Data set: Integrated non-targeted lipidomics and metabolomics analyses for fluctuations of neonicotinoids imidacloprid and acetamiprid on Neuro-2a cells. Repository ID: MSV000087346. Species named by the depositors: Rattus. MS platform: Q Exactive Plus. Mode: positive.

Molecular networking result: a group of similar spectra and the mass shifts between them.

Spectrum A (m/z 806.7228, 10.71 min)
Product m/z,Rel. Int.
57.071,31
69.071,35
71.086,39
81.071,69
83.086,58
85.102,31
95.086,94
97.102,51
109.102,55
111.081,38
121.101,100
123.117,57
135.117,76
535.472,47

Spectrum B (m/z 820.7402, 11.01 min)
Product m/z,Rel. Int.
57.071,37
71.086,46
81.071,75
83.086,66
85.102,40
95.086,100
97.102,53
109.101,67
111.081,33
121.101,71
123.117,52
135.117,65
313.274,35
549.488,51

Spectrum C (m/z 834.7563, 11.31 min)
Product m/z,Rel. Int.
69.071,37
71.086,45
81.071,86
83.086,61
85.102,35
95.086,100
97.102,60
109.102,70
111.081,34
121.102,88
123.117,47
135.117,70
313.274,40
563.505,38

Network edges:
B = A +CH2 (14.017)
C = A +C2H4 (28.034)

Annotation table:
A: Lipid: TG 47:2 (C50H92O6, [M+NH4]+).
B: Tentative composition C51H98NO6+.
C: [M+NH4]+ of TG 49:2, C52H96O6 (rule-based lipid annotation).
